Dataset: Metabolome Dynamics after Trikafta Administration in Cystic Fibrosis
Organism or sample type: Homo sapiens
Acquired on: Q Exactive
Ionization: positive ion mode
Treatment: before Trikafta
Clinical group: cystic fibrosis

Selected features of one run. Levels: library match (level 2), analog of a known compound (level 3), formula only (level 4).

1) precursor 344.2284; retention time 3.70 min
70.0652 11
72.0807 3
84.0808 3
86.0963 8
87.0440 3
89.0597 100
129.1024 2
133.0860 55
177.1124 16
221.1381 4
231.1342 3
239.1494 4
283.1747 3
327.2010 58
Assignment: Best structure, with high confidence: heptaethylene glycol, OCCOCCOCCOCCOCCOCCOCCO (C14H30O8, [M+NH4]+). Class: Organooxygen compounds.
Chance of each structure for C14H30O8 [M+NH4]+: heptaethylene glycol, OCCOCCOCCOCCOCCOCCOCCO (0.95) | not listed (0.05)

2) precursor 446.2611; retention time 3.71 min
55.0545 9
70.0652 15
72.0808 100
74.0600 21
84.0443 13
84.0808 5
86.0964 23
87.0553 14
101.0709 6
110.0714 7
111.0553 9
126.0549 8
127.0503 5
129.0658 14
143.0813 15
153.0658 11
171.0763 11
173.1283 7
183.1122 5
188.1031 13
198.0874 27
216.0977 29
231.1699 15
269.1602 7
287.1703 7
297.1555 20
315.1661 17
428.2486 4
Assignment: Ion C19H36N5O7+, likely [M+H]+ of C19H35N5O7; structure open.
Chance of each structure for C19H35N5O7 [M+H]+: CC(C)CC(NC(=O)C(NC(=O)C(NC(=O)C(N)CC(N)=O)C(C)O)C(C)C)C(=O)O (in silico) (0.17) | CCC(C)C(NC(=O)C(NC(=O)C(NC(=O)C(N)CC(N)=O)C(C)O)C(C)C)C(=O)O (in silico) (0.04) | not listed (0.79)

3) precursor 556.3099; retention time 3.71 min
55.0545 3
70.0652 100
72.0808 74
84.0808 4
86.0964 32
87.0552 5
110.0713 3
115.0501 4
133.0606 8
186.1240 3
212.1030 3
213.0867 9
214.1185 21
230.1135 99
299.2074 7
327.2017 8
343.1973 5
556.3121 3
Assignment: Peaks explained: 230.1135 C9H16N3O4+, 72.0808 C4H10N+, 70.0652 C4H8N+. Ion C24H42N7O8+, likely [M+H]+ of C24H41N7O8; structure open. Class: Polypeptides.

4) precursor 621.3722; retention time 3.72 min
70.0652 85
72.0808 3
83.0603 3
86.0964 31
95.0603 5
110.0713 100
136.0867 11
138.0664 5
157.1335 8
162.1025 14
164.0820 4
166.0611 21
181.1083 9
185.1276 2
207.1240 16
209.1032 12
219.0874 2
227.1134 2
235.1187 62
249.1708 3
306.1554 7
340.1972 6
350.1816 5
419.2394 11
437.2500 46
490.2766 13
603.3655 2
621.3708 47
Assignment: Ion C29H49N8O7+, likely [M+H]+ of C29H48N8O7; structure open. Class: Polypeptides.

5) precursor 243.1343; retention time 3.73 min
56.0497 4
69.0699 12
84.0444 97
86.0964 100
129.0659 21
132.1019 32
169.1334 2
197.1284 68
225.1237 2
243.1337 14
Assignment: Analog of Pyroglutamylvaline (CC(C)C(NC(=O)C1CCC(=O)N1)C(=O)O); mass difference +14.0157, +CH2. Ion C11H19N2O4+, neutral C11H18N2O4. Most simply one more CH2 (methylated form or homolog), position undetermined. The formula is firmer than the structure.

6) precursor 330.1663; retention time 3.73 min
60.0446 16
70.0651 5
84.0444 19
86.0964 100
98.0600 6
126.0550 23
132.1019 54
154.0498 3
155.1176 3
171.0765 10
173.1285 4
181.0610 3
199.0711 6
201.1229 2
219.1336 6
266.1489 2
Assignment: Ion C14H24N3O6+, likely [M+H]+ of C14H23N3O6; structure open. Class: Carboxylic acids and derivatives.
Chance of each structure for C14H23N3O6 [M+H]+: CC(C)CC(NC(=O)C(CO)NC(=O)C1CCC(=O)N1)C(=O)O (in silico) (0.07) | CCC(C)C(NC(=O)C(CO)NC(=O)C1CCC(=O)N1)C(=O)O (in silico) (0.07) | not listed (0.86)

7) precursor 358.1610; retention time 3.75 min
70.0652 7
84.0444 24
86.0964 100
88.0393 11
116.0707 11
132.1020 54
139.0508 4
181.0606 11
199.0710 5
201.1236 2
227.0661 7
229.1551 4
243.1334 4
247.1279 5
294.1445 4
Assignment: Peaks explained: 181.0606 C8H9N2O3+, 132.1020 C6H14NO2+, 116.0707 C5H10NO2+, 88.0393 C3H6NO2+, 86.0964 C5H12N+, 84.0444 C4H6NO+. Ion C15H24N3O7+, likely [M+H]+ of C15H23N3O7; structure open.
Chance of each structure for C15H23N3O7 [M+H]+: CCC(C)C(NC(=O)C(CC(=O)O)NC(=O)C1CCC(=O)N1)C(=O)O (in silico) (0.14) | not listed (0.86)

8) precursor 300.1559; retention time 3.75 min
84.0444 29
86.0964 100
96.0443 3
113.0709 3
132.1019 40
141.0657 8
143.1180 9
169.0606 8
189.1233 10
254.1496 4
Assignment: Peaks explained: 132.1019 C6H14NO2+, 86.0964 C5H12N+. Ion C13H22N3O5+, likely [M+H]+ of C13H21N3O5; structure open. Class: Carboxylic acids and derivatives.
Chance of each structure for C13H21N3O5 [M+H]+: CC(C)CC(NC(=O)CNC(=O)C1CCC(=O)N1)C(=O)O (in silico) (0.15) | not listed (0.85)

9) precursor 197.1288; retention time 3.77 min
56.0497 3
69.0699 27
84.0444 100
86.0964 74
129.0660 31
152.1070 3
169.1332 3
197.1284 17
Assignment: Ion formula C10H17N2O2+; adduct and structure open. Class: Carboxylic acids and derivatives. May be an in-source fragment.

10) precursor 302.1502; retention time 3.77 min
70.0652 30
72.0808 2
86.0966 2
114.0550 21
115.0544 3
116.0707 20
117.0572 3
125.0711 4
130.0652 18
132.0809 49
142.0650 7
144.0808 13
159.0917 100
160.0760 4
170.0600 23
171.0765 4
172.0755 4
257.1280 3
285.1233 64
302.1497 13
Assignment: Neutral losses: H3N (ammonia) to 285.1233. Characteristic ions: 159.0917 tryptophan immonium. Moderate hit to trp-pro, NC(Cc1c[nH]c2ccccc12)C(=O)N1CCCC1C(=O)O; C16H19N3O3 as [M+H]+. The formula is firmer than the structure. Compound class: Organic acids and derivatives / Carboxylic acids and derivatives.

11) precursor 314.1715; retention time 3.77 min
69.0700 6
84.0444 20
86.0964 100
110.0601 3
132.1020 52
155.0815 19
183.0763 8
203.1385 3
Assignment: Ion C14H24N3O5+, likely [M+H]+ of C14H23N3O5; structure open.
Chance of each structure for C14H23N3O5 [M+H]+: CCC(C)C(NC(=O)C(C)NC(=O)C1CCC(=O)N1)C(=O)O (in silico) (0.08) | CC(C)CC(NC(=O)C(C)NC(=O)C1CCC(=O)N1)C(=O)O (in silico) (0.03) | not listed (0.89)

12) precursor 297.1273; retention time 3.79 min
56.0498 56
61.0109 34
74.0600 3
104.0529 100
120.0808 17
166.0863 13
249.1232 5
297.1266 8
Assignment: The precursor loses CH4S (methanethiol) to 249.1232. Diagnostic: 120.0808 phenylalanine immonium. Neutral formula C14H20N2O3S ([M+H]+); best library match H-Met-Phe-OH, SMILES CSCCC(N)C(=O)NC(Cc1ccccc1)C(=O)O. Compound class: Organic acids and derivatives > Carboxylic acids and derivatives.

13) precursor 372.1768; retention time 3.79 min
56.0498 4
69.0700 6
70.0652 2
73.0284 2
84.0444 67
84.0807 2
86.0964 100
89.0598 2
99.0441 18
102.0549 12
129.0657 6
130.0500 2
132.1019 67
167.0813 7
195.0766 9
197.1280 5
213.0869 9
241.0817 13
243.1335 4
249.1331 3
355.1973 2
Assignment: Ion formula C16H26N3O7+; adduct and structure open. Class: Carboxylic acids and derivatives.
Chance of each structure for C16H27N3O8 [M+H-H2O]+: Glu-Glu-Leu, CC(C)CC(NC(=O)C(CCC(=O)O)NC(=O)C(N)CCC(=O)O)C(=O)O (0.10) | Glu-Glu-Ile, CCC(C)C(NC(=O)C(CCC(=O)O)NC(=O)C(N)CCC(=O)O)C(=O)O (0.04) | not listed (0.86)

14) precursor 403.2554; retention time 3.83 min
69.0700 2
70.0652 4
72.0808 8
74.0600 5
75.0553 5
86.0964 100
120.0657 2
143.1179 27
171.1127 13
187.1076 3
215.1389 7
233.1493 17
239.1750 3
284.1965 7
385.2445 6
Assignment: Fragments: 233.1493 C10H21N2O4+, 171.1127 C8H15N2O2+, 143.1179 C7H15N2O+, 86.0964 C5H12N+. Ion C18H35N4O6+, likely [M+H]+ of C18H34N4O6; structure open. Class: Polypeptides.

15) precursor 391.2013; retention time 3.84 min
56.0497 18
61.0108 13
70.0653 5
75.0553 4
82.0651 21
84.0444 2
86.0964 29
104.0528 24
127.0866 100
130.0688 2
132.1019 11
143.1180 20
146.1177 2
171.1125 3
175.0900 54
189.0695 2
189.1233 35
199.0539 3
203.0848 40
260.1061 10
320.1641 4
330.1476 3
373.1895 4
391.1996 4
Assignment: Ion C16H31N4O5S+, likely [M+H]+ of C16H30N4O5S; structure open. Class: Polypeptides.

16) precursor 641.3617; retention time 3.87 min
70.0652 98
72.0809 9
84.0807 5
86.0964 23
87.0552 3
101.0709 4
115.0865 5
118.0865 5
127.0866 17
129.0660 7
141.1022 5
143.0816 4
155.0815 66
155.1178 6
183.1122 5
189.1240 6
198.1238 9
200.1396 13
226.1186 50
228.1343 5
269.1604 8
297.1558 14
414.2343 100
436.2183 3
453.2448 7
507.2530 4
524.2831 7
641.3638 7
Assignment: Ion C28H49N8O9+, likely [M+H]+ of C28H48N8O9; structure open. Class: Carboxylic acids and derivatives.

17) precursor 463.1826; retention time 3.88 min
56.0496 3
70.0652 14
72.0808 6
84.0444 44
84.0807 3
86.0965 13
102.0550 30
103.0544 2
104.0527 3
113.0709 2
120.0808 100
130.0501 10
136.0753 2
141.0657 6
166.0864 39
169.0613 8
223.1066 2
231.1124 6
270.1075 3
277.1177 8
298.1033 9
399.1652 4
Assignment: Ion C21H27N4O8+, likely [M+H]+ of C21H26N4O8; structure open.
Chance of each structure: O=C(O)CCC(NC(=O)CNC(=O)C1CCC(=O)N1)C(=O)NC(Cc1ccccc1)C(=O)O as [M+H]+ (in silico) (0.17) | NCC(=O)NC(CCC(=O)O)C(=O)NC(CCC(=O)O)C(=O)NC(Cc1ccccc1)C(=O)O as [M+H-H2O]+ (in silico) (0.03) | not listed (0.80)

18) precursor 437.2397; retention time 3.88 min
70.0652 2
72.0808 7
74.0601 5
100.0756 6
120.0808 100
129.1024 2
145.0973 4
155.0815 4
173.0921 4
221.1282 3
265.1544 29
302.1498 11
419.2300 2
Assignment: Ion C21H33N4O6+, likely [M+H]+ of C21H32N4O6; structure open. Class: Polypeptides.

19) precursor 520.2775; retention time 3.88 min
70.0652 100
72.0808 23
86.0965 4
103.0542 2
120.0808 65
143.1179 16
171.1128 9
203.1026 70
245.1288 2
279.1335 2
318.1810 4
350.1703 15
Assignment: Fragments: 350.1703 C17H24N3O5+, 203.1026 C8H15N2O4+, 143.1179 C7H15N2O+, 120.0808 C8H10N+, 72.0808 C4H10N+, 70.0652 C4H8N+. Ion C25H38N5O7+, likely [M+H]+ of C25H37N5O7; structure open. Class: Polypeptides.
Chance of each structure for C25H37N5O7 [M+H]+: CC(N)C(=O)NC(C(=O)NC(Cc1ccccc1)C(=O)N1CCCC1C(=O)NC(CO)C(=O)O)C(C)C (in silico) (0.14) | not listed (0.86)

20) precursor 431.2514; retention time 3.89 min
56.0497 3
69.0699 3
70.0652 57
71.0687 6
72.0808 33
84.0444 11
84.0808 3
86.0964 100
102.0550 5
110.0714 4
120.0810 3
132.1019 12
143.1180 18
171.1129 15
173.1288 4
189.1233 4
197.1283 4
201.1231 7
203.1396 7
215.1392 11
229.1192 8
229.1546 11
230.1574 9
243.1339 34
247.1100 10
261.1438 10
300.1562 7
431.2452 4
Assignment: Ion C19H35N4O7+, likely [M+H]+ of C19H34N4O7; structure open. Class: Polypeptides.
